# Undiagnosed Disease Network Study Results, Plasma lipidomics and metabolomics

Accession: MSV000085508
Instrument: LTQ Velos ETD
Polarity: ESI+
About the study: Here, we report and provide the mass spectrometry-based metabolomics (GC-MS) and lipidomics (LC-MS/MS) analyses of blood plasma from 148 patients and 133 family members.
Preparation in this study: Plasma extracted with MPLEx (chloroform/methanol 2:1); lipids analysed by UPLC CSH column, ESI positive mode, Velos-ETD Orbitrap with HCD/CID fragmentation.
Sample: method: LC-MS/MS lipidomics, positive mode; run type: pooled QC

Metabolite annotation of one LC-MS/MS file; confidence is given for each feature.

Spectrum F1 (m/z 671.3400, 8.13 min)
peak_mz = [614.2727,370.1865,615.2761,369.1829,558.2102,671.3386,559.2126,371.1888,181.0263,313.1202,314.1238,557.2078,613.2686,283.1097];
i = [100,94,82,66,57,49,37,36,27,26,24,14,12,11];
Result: No confident match or formula.

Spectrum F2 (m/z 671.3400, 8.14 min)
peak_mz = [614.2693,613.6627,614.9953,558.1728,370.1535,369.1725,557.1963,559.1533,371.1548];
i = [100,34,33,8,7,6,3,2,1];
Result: No annotation.

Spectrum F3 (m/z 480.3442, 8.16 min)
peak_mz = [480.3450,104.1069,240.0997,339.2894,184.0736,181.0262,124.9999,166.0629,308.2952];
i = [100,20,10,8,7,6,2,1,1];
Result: Likely formula C24H50NO6P ([M+H]+, ion C24H51NO6P+). Likely class: Glycerophospholipids. Estimated probability 0.95.

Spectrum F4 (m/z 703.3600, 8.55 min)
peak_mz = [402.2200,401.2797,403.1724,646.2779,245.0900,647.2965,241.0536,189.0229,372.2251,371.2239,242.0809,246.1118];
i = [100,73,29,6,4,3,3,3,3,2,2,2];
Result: Not annotated.

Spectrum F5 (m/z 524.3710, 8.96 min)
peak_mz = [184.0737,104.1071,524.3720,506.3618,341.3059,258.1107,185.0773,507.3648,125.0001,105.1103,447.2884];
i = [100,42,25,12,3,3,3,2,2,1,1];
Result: LPC 18:0, C26H54NO7P, [M+H]+; lysophosphatidylcholine by its class-specific fragments.

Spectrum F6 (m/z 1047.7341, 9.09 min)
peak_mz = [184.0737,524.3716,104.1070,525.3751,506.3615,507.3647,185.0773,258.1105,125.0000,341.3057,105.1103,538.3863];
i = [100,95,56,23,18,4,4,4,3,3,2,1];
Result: Composition C52H109N2O14P2+; not identified further. Likely class: Glycerophospholipids. Estimated probability 0.99.

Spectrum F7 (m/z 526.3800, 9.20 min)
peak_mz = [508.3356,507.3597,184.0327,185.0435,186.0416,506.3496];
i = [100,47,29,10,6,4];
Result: No annotation.

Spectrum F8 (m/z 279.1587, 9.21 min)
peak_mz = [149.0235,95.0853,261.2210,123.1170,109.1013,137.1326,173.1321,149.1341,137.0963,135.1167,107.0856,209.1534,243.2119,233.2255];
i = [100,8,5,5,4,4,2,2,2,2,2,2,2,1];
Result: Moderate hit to Dibutyl phthalate, C(CCC)OC(=O)c1ccccc1C(=O)OCCCC; C16H22O4 as [M+H]+. The formula is firmer than the structure. Compound class: Benzenoids > Benzene and substituted derivatives.

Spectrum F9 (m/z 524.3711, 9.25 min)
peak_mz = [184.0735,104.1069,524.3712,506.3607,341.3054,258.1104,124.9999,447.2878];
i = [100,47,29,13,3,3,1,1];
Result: Level 3: LPC 18:0 | C26H54NO7P | [M+H]+. Branching and the place of the chain on the backbone are not determined.

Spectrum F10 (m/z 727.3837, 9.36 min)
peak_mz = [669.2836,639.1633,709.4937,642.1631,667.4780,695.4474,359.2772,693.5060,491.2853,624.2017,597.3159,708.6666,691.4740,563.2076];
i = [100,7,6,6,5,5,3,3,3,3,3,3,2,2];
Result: Unknown.

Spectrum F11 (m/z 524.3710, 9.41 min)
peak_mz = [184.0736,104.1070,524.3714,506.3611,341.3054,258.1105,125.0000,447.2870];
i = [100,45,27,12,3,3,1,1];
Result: Lipid: LPC 18:0 (C26H54NO7P, [M+H]+).

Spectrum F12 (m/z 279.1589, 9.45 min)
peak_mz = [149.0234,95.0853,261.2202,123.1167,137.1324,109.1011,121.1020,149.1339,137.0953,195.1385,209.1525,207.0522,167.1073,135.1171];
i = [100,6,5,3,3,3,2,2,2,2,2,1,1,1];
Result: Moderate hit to Dibutyl phthalate, CCCCOC(=O)c1ccccc1C(=O)OCCCC; C16H22O4 as [M+H]+. The formula is firmer than the structure. Compound class: Benzenoids > Benzene and substituted derivatives.

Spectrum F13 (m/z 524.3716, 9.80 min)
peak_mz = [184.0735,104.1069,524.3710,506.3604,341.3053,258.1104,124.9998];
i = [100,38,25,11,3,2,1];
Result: lysophosphatidylcholine; LPC 18:0; C26H54NO7P; [M+H]+.

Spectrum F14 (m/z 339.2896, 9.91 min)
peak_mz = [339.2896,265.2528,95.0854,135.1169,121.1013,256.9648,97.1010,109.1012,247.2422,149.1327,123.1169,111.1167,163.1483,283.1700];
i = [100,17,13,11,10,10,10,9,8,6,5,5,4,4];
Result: Composition C21H39O3+; not identified further. Estimated probability 1.00.

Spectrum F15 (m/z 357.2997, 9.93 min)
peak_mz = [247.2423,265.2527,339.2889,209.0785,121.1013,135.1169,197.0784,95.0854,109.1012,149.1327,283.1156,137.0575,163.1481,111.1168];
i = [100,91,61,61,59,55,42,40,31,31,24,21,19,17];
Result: Level 3: C21H40O4 | [M+H]+ | MG 18:1 or isomer. Belongs to monoacylglycerol.

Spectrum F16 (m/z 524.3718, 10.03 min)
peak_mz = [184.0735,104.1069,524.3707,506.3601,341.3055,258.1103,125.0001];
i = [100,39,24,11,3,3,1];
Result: Lipid: LPC 18:0 (C26H54NO7P, [M+H]+).

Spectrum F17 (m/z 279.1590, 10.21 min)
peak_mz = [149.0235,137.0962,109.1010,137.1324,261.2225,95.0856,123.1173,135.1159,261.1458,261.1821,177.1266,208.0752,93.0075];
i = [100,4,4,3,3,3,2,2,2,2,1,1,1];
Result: [M+H]+, C16H22O4, CCCCOC(=O)c1ccccc1C(=O)OCCCC, Dibutyl phthalate [level 2] Stereochemistry is not determined. Class: Benzene and substituted derivatives.

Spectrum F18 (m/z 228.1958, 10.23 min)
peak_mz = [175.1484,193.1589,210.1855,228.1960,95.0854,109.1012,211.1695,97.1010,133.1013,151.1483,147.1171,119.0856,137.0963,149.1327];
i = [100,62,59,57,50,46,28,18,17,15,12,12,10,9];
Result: Composition C13H26NO2+; not identified further. Likely class: Fatty Acyls. Estimated probability 1.00.

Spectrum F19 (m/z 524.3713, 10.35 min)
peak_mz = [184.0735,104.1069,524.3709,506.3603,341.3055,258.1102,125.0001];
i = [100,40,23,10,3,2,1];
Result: lysophosphatidylcholine; LPC 18:0; C26H54NO7P; [M+H]+.

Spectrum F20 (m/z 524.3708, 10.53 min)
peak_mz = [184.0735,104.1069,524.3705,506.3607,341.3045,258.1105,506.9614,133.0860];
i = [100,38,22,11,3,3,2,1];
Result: lysophosphatidylcholine; LPC 18:0; C26H54NO7P; [M+H]+.

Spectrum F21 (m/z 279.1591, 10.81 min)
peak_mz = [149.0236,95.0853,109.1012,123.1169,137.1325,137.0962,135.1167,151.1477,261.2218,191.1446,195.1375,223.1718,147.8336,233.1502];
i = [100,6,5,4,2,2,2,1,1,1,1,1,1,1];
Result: Level 3: C16H22O4 | [M+H]+ | Dibutyl phthalate or isomer | CCCCOC(=O)c1ccccc1C(=O)OCCCC. Belongs to Benzene and substituted derivatives.

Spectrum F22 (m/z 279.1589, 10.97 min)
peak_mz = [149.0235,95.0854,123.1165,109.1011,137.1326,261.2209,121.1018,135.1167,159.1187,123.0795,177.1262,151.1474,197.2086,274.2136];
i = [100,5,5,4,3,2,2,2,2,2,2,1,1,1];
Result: C16H22O4, [M+H]+: Dibutyl phthalate or an isomer (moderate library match). CCCCOC(=O)c1ccccc1C(=O)OCCCC. Belongs to Benzenoids / Benzene and substituted derivatives.

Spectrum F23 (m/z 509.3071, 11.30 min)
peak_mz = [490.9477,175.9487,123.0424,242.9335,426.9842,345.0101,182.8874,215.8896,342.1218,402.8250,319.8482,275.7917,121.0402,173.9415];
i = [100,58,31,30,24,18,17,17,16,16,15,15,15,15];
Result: Unassigned.

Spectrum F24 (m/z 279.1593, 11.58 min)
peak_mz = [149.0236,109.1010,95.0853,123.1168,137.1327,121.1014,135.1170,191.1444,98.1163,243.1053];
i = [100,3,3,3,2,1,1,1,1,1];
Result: [M+H]+ of Dibutyl phthalate (C16H22O4); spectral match. CCCCOC(=O)c1ccccc1C(=O)OCCCC No standard was run, so an isomer is possible. Belongs to Benzenoids / Benzene and substituted derivatives.

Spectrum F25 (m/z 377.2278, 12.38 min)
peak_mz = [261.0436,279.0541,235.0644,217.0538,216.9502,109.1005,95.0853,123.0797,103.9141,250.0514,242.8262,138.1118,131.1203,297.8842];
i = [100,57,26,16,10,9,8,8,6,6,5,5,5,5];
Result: No confident match or formula.

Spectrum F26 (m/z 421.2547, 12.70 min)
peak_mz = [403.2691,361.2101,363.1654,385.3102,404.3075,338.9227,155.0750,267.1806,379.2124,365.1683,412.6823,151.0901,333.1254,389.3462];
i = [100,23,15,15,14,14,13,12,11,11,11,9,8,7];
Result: Unknown.

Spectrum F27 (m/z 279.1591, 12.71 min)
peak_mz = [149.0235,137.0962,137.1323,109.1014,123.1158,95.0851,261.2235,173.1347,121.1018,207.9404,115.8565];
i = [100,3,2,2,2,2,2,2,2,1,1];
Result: Level 2: Dibutyl phthalate | C16H22O4 | [M+H]+ | C(CC)COC(=O)c1ccccc1C(=O)OCCCC Regioisomers cannot be ruled out by MS2. Class: Benzene and substituted derivatives.

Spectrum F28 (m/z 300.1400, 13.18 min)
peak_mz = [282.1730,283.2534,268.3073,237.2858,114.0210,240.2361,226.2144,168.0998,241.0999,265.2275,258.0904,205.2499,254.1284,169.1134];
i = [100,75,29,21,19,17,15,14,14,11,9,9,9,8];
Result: Unknown.

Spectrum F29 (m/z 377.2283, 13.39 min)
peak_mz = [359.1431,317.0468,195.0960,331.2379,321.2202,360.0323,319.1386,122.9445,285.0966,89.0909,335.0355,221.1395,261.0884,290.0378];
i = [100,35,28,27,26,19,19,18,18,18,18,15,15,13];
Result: Unknown.

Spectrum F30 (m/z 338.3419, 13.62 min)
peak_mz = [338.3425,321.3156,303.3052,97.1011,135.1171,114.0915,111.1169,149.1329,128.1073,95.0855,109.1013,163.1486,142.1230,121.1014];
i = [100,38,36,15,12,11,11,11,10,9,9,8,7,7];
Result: Lipid FA 22:1 amide (C22H43NO, [M+H]+), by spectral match. Compound class: fatty acid amide.

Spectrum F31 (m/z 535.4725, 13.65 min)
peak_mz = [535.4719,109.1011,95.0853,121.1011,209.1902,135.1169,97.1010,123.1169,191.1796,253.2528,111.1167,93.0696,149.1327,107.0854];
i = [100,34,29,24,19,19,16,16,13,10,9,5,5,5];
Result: Composition C34H63O4+; not identified further. Likely class: Glycerolipids. Estimated probability 0.95.

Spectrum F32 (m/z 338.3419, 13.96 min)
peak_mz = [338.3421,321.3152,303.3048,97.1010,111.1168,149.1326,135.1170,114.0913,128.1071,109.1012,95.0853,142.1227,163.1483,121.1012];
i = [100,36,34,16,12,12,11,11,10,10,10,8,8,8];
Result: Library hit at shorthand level: FA 22:1 amide | C22H43NO | [M+H]+. Compound class: fatty acid amide.

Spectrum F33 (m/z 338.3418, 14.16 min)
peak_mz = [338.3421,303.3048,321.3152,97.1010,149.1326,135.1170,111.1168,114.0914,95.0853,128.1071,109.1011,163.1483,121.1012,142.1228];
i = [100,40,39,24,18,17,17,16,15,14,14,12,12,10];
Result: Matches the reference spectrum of FA 22:1 amide: C22H43NO, ion [M+H]+. Class: fatty acid amide.
